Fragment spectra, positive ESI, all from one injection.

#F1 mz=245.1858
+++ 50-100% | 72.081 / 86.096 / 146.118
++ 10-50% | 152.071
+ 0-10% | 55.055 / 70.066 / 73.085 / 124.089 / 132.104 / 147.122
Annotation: Likely formula C12H24N2O3 ([M+H]+, ion C12H25N2O3+). Likely class: Carboxylic acids and derivatives. Estimated probability 0.98. tR 2.3 min.
Peaks: 146.118 C7H16NO2+ loss of C5H9NO; 86.096 C5H12N+ loss of C7H13NO3; 72.081 C4H10N+ loss of C8H15NO3; 55.055 C4H7+ loss of C8H18N2O3

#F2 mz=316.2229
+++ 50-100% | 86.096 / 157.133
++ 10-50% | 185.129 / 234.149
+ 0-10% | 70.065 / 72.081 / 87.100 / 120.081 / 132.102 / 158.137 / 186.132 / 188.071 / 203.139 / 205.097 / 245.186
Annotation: Likely formula C15H29N3O4 ([M+H]+, ion C15H30N3O4+). Estimated probability 0.98. tR 2.3 min.
Chance of each structure for C15H29N3O4 [M+H]+: Ala-Ile-Ile, CCC(C)C(NC(=O)C(NC(=O)C(C)N)C(C)CC)C(=O)O, p=8%; Ala-Ile-Leu, CCC(C)C(NC(=O)C(C)N)C(=O)NC(CC(C)C)C(=O)O, p=6%; Ala-Leu-Ile, CCC(C)C(NC(=O)C(CC(C)C)NC(=O)C(C)N)C(=O)O, p=5%; Ala-Leu-Leu, CC(C)CC(NC(=O)C(CC(C)C)NC(=O)C(C)N)C(=O)O, p=3%; not listed, p=78%
Peaks: 234.149 C14H20NO2+ loss of CH10N2O2; 185.129 C9H17N2O2+ loss of C6H13NO2; 157.133 C8H17N2O+ loss of C7H13NO3; 132.102 C6H14NO2+ loss of C9H16N2O2; 86.096 C5H12N+; 70.065 C4H8N+

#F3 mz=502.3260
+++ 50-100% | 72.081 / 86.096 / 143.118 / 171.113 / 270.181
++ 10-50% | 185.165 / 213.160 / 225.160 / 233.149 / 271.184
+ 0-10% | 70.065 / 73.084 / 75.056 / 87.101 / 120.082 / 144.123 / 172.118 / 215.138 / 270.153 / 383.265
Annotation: Likely formula C23H43N5O7 ([M+H]+, ion C23H44N5O7+). Likely class: Carboxylic acids and derivatives. Estimated probability 0.99. tR 2.3 min.
Peaks: 383.265 C19H35N4O4+ loss of C4H9NO3; 270.181 C13H24N3O3+; 233.149 C10H21N2O4+; 225.160 C12H21N2O2+; 215.138 C10H19N2O3+; 213.160 C11H21N2O2+; 185.165 C10H21N2O+; 171.113 C8H15N2O2+; 143.118 C7H15N2O+; 86.096 C5H12N+; 72.081 C4H10N+; 70.065 C4H8N+

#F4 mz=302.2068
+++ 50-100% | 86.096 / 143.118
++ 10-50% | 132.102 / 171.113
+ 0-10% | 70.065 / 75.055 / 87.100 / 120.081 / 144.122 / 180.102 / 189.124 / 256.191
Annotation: Level 3: related to the [M+H]+ ion of Gly-Ile, CCC(C)C(NC(=O)CN)C(=O)O, with +C6H11NO (+113.0841 Da). (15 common, 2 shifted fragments) Likely C14H27N3O4, observed as [M+H]+. Likely change: a leucine or isoleucine residue added. The scaffold is a hypothesis. tR 2.3 min.
Peaks: 189.124 C8H17N2O3+ loss of C6H11NO; 171.113 C8H15N2O2+ loss of C6H13NO2; 143.118 C7H15N2O+ loss of C7H13NO3; 132.102 C6H14NO2+ loss of C8H14N2O2; 120.081 C8H10N+ loss of C6H18N2O4; 86.096 C5H12N+; 75.055 C2H7N2O+; 70.065 C4H8N+

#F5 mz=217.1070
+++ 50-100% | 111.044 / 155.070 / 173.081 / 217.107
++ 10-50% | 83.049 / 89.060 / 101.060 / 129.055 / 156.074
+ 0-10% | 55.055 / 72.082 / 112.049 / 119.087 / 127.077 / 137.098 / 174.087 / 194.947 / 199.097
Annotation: The ion is C10H17O5+. Estimated probability 0.99. tR 2.4 min.
Peaks: 217.107 C10H17O5+ precursor; 199.097 C10H15O4+ loss of H2O; 173.081 C8H13O4+ loss of C2H4O; 155.070 C8H11O3+ loss of C2H6O2; 129.055 C6H9O3+ loss of C4H8O2; 111.044 C6H7O2+ loss of C4H10O3; 101.060 C5H9O2+ loss of C5H8O3; 89.060 C4H9O2+ loss of C6H8O3; 83.049 C5H7O+ loss of C5H10O4; 55.055 C4H7+ loss of C6H10O5

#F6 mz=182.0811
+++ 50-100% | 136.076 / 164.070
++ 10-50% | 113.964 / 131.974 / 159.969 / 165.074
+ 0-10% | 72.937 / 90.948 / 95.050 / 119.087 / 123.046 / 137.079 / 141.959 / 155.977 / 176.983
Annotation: Likely formula C9H11NO3 ([M+H]+, ion C9H12NO3+). Estimated probability 0.90. tR 2.4 min.
Peaks: 164.070 C9H10NO2+ loss of H2O; 136.076 C8H10NO+ loss of CH2O2

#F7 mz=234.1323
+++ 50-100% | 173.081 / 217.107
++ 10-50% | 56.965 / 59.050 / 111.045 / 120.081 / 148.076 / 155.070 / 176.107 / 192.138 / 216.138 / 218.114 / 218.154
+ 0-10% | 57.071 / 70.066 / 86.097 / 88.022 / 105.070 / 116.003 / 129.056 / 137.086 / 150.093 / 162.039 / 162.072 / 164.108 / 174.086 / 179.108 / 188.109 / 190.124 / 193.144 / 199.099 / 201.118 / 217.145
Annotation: The ion is C10H20NO5+. Estimated probability 1.00. tR 2.4 min.
Peaks: 217.107 C10H17O5+ loss of NH3; 173.081 C8H13O4+ loss of C2H7NO; 162.039 C5H8NO5+ loss of C5H12; 155.070 C8H11O3+ loss of C2H9NO2; 59.050 C3H7O+ loss of C7H13NO4

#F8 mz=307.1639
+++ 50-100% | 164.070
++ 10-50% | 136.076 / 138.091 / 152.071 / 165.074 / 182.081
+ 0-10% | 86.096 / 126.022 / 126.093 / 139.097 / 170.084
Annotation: The ion is C16H23N2O4+. Estimated probability 0.99. tR 2.6 min.
Peaks: 182.081 C9H12NO3+ loss of C7H11NO; 164.070 C9H10NO2+ loss of C7H13NO2; 152.071 C8H10NO2+ loss of C8H13NO2; 138.091 C8H12NO+ loss of C8H11NO3; 136.076 C8H10NO+ loss of C8H13NO3

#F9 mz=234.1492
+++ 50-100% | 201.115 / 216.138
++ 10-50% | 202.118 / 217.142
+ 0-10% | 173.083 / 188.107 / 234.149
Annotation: The ion is C14H20NO2+. Likely class: Indoles and derivatives. Estimated probability 1.00. tR 2.6 min.
Peaks: 234.149 C14H20NO2+ precursor; 216.138 C14H18NO+ loss of H2O; 201.115 C13H15NO+•; 188.107 C12H14NO+ loss of C2H6O

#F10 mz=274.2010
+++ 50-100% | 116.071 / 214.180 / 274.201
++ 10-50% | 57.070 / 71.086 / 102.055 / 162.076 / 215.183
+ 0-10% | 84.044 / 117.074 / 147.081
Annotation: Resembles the [M+H]+ spectrum of a known compound (CCCCCCCCNC(CC(=O)O)C(=O)O, m/z 246.1700); the precursor differs by +C2H4. 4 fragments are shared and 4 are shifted. Formula C14H27NO4, [M+H]+. The link is tentative. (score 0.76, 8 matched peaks). tR 2.8 min.
Peaks: 274.201 C14H28NO4+ precursor; 214.180 C12H24NO2+ loss of C2H4O2; 162.076 C6H12NO4+ loss of C8H16; 116.071 C5H10NO2+ loss of C9H18O2; 102.055 C4H8NO2+ loss of C10H20O2; 84.044 C4H6NO+ loss of C10H22O3; 71.086 C5H11+; 57.070 C4H9+

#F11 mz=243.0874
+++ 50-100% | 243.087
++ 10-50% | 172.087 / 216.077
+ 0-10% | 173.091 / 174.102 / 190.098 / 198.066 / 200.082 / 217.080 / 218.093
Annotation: Neutral formula C12H10N4O2 ([M+H]+); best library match lumichrome, SMILES Cc1cc2nc3[nH]c(=O)[nH]c(=O)c3nc2cc1C. Compound class: Organoheterocyclic compounds / Pteridines and derivatives. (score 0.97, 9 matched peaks). tR 2.8 min.
Peaks: 243.087 C12H11N4O2+ precursor; 216.077 C11H10N3O2+ loss of HCN; 200.082 C11H10N3O+ loss of HNCO; 198.066 C11H8N3O+ loss of CH3NO; 172.087 C10H10N3+ loss of C2HNO2

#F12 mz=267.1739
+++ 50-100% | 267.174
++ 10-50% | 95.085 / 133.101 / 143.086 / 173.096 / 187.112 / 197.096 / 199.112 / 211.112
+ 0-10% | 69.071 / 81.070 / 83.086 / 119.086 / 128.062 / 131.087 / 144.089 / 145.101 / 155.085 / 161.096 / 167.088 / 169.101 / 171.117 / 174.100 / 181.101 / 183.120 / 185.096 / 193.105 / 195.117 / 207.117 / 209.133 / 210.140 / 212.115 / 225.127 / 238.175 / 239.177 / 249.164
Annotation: The ion is C19H23O+. Estimated probability 0.99. tR 2.8 min.
Peaks: 267.174 C19H23O+ precursor; 249.164 C19H21+ loss of H2O; 225.127 C16H17O+ loss of C3H6; 211.112 C15H15O+ loss of C4H8; 210.140 C16H18+•; 209.133 C16H17+ loss of C3H6O; 207.117 C16H15+ loss of C3H8O; 199.112 C14H15O+ loss of C5H8; 197.096 C14H13O+ loss of C5H10; 195.117 C15H15+ loss of C4H8O; 187.112 C13H15O+ loss of C6H8; 185.096 C13H13O+ loss of C6H10; 181.101 C14H13+ loss of C5H10O; 173.096 C12H13O+ loss of C7H10; 171.117 C13H15+ loss of C6H8O; 169.101 C13H13+ loss of C6H10O; 161.096 C11H13O+ loss of C8H10; 155.085 C12H11+ loss of C7H12O; 145.101 C11H13+ loss of C8H10O; 143.086 C11H11+ loss of C8H12O; 133.101 C10H13+ loss of C9H10O; 119.086 C9H11+ loss of C10H12O; 95.085 C7H11+ loss of C12H12O; 83.086 C6H11+ loss of C13H12O; 81.070 C6H9+ loss of C13H14O; 69.071 C5H9+ loss of C14H14O

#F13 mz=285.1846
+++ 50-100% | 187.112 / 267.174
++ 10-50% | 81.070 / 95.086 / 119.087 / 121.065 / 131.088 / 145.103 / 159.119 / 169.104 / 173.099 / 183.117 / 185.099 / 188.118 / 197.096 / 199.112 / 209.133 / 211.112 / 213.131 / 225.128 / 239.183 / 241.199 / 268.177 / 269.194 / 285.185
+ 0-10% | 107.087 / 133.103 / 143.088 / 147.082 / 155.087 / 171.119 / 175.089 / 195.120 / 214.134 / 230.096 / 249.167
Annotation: The ion is C19H25O2+. Estimated probability 1.00. tR 2.8 min.
Chance of each structure for C19H24O2 [M+H]+: Methyltrienolone, CC1(O)CCC2C3CCC4=CC(=O)CCC4=C3C=CC21C, p=8%; CC12CCC(=O)C=C1C=CC1=C2CCC2(C)C(O)CCC12, p=7%; not listed, p=85%
Peaks: 285.185 C19H25O2+ precursor; 267.174 C19H23O+ loss of H2O; 225.128 C16H17O+ loss of C3H8O; 211.112 C15H15O+ loss of C4H10O; 209.133 C16H17+ loss of C3H8O2; 199.112 C14H15O+ loss of C5H10O; 197.096 C14H13O+ loss of C5H12O; 187.112 C13H15O+ loss of C6H10O; 183.117 C14H15+ loss of C5H10O2; 121.065 C8H9O+ loss of C11H16O; 107.087 C8H11+ loss of C11H14O2; 95.086 C7H11+ loss of C12H14O2; 81.070 C6H9+

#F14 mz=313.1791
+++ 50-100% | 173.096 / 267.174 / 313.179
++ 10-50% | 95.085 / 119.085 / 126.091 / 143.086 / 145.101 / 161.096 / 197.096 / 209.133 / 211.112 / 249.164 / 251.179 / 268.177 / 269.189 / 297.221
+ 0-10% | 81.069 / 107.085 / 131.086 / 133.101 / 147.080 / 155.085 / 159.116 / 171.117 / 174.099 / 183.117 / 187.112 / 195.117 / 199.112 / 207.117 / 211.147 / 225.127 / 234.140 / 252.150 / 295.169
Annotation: The ion is C20H25O3+. Estimated probability 1.00. tR 2.9 min.
Peaks: 313.179 C20H25O3+ precursor; 295.169 C20H23O2+ loss of H2O; 269.189 C19H25O+ loss of CO2; 267.174 C19H23O+ loss of CH2O2; 251.179 C19H23+ loss of CH2O3; 249.164 C19H21+ loss of CH2O2 + H2O; 225.127 C16H17O+ loss of C4H8O2; 211.112 C15H15O+ loss of C5H10O2; 209.133 C16H17+ loss of C4H8O3; 207.117 C16H15+ loss of C4H10O3; 199.112 C14H15O+ loss of C6H10O2; 197.096 C14H13O+ loss of C6H12O2; 195.117 C15H15+ loss of C5H10O3; 187.112 C13H15O+ loss of C7H10O2; 183.117 C14H15+ loss of C6H10O3; 173.096 C12H13O+ loss of C8H12O2; 171.117 C13H15+ loss of C7H10O3; 161.096 C11H13O+ loss of C9H12O2; 159.116 C12H15+ loss of C8H10O3; 155.085 C12H11+ loss of C8H14O3; 147.080 C10H11O+ loss of C10H14O2; 145.101 C11H13+ loss of C9H12O3; 143.086 C11H11+ loss of C9H14O3; 133.101 C10H13+ loss of C10H12O3; 131.086 C10H11+ loss of C10H14O3; 119.085 C9H11+ loss of C11H14O3; 107.085 C8H11+; 95.085 C7H11+; 81.069 C6H9+

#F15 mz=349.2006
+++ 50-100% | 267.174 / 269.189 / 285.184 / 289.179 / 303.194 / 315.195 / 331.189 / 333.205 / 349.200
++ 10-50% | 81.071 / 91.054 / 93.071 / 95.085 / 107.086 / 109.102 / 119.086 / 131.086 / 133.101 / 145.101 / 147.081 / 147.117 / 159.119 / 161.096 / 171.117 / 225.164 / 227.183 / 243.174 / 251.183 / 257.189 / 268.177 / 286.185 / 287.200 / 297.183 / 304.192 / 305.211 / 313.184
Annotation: The ion is C20H29O5+. Estimated probability 1.00. tR 2.9 min.
Peaks: 349.200 C20H29O5+ precursor; 331.189 C20H27O4+ loss of H2O; 305.211 C19H29O3+ loss of CO2; 303.194 C19H27O3+ loss of CH2O2; 289.179 C18H25O3+ loss of C2H4O2; 287.200 C19H27O2+ loss of CH2O3; 285.184 C19H25O2+ loss of CH2O2 + H2O; 269.189 C19H25O+ loss of CH4O4; 267.174 C19H23O+ loss of CH6O4; 257.189 C18H25O+ loss of C2H4O4; 243.174 C17H23O+ loss of C3H6O4; 225.164 C17H21+ loss of C3H8O5; 171.117 C13H15+ loss of C7H14O5; 161.096 C11H13O+ loss of C9H16O4; 147.117 C11H15+; 147.081 C10H11O+; 145.101 C11H13+; 133.101 C10H13+; 131.086 C10H11+; 119.086 C9H11+; 107.086 C8H11+; 95.085 C7H11+; 93.071 C7H9+; 91.054 C7H7+; 81.071 C6H9+

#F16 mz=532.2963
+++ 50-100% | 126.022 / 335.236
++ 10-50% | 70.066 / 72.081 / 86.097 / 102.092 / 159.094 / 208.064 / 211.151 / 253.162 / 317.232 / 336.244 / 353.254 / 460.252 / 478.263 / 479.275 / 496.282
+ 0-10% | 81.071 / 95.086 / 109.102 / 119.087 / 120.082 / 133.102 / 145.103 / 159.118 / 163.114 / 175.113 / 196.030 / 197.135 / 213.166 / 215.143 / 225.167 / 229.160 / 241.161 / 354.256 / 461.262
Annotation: Likely formula C26H45NO8S ([M+H]+, ion C26H46NO8S+). Likely class: Steroids and steroid derivatives. Estimated probability 0.93. tR 2.9 min.
Chance of each structure for C26H45NO8S [M+H]+: CC(CCC(=O)NCCS(=O)(=O)O)C1CCC2(O)C3C(O)CC4CC(O)CC(O)C4(C)C3CCC12C, p=4%; CC(CCC(=O)NCCS(=O)(=O)O)C1CCC2C3C(O)C(O)C4CC(O)CCC4(C)C3CC(O)C12C (in silico), p=3%; CC(CCC(=O)NCCS(=O)(=O)O)C1C(O)CC2C3C(O)C(O)C4CC(O)CCC4(C)C3CCC21C (in silico), p=3%; not listed, p=90%
Peaks: 478.263 C26H40NO5S+ loss of 3 H2O; 460.252 C26H38NO4S+ loss of H8O4; 353.254 C17H37O7+ loss of C9H9NOS; 336.244 C24H32O+•; 335.236 C24H31O+ loss of C2H15NO7S; 253.162 C15H25OS+; 241.161 C14H25OS+; 229.160 C16H21O+; 225.167 C14H25S+; 215.143 C15H19O+; 211.151 C13H23S+; 208.064 C7H14NO4S+; 197.135 C12H21S+; 175.113 C12H15O+; 133.102 C10H13+; 126.022 C2H8NO3S+; 120.082 C8H10N+; 102.092 C5H12NO+; 95.086 C7H11+; 86.097 C5H12N+; 81.071 C6H9+; 72.081 C4H10N+; 70.066 C4H8N+

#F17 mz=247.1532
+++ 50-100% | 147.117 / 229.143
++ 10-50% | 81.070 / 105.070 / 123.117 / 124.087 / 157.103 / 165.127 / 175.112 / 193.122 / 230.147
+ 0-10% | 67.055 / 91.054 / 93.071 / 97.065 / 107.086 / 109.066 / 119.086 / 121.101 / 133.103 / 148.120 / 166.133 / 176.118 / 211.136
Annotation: Likely formula C12H22O5 ([M+H]+, ion C12H23O5+). Estimated probability 0.99. tR 2.9 min.
Chance of each structure for C12H22O5 [M+H]+: 3-hydroxydodecanedioic acid, O=C(O)CCCCCCCCC(O)CC(=O)O, p=43%; 6-hydroxydodecanedioic acid, O=C(O)CCCCCC(O)CCCCC(=O)O, p=8%; 5-hydroxydodecanedioic acid, O=C(O)CCCCCCC(O)CCCC(=O)O, p=5%; not listed, p=44%
Peaks: 229.143 C12H21O4+ loss of H2O; 193.122 C12H17O2+ loss of 3 H2O; 175.112 C12H15O+ loss of H8O4; 165.127 C11H17O+ loss of CH6O4; 147.117 C11H15+ loss of CH8O5; 123.117 C9H15+ loss of C3H8O5; 121.101 C9H13+ loss of C3H10O5; 119.086 C9H11+ loss of C3H12O5; 107.086 C8H11+ loss of C4H12O5; 105.070 C8H9+ loss of C4H14O5; 97.065 C6H9O+ loss of C6H14O4; 91.054 C7H7+ loss of C5H16O5; 81.070 C6H9+ loss of C6H14O5; 67.055 C5H7+ loss of C7H16O5

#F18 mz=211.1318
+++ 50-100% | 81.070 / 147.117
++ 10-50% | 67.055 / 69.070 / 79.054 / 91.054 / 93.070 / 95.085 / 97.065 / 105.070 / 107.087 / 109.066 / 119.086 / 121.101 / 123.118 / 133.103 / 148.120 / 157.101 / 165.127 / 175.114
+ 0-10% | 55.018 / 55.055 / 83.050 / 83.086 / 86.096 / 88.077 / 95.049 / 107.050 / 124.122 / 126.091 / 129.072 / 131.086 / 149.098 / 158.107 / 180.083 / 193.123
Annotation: The ion is C12H19O3+. May be an in-source fragment. Estimated probability 1.00. tR 2.9 min.
Peaks: 193.123 C12H17O2+ loss of H2O; 165.127 C11H17O+ loss of CH2O2; 157.101 C12H13+ loss of 3 H2O; 147.117 C11H15+ loss of CH2O2 + H2O; 131.086 C10H11+ loss of C2H8O3; 121.101 C9H13+ loss of C3H6O3; 119.086 C9H11+ loss of C3H8O3; 107.087 C8H11+ loss of C4H8O3; 105.070 C8H9+ loss of C4H10O3; 97.065 C6H9O+ loss of C6H10O2; 95.085 C7H11+ loss of C5H8O3; 95.049 C6H7O+ loss of C6H12O2; 93.070 C7H9+ loss of C5H10O3; 91.054 C7H7+ loss of C5H12O3; 83.086 C6H11+ loss of C6H8O3; 83.050 C5H7O+ loss of C7H12O2; 81.070 C6H9+ loss of C6H10O3; 79.054 C6H7+ loss of C6H12O3; 69.070 C5H9+ loss of C7H10O3; 67.055 C5H7+ loss of C7H12O3; 55.055 C4H7+ loss of C8H12O3; 55.018 C3H3O+ loss of C9H16O2

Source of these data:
Organism or sample type: Mus musculus
Instrument: Q-Exactive
Preparation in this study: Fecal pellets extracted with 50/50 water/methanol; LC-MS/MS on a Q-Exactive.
Dose: 8 weeks
Extract: 50/50 water/methanol
Genotype: LDLR knockout
Material: feces
Latitude and longitude as deposited: 32.84 N, 117.26 W
Treatment: intermittent hypoxia (IHH)
Setting: In chamber
Medium: high-fat diet
Time: collection 8
Cage: 2
Project: Mouse Fecal Metabolites
Tags: Mouse, Fecal, Feces
Repository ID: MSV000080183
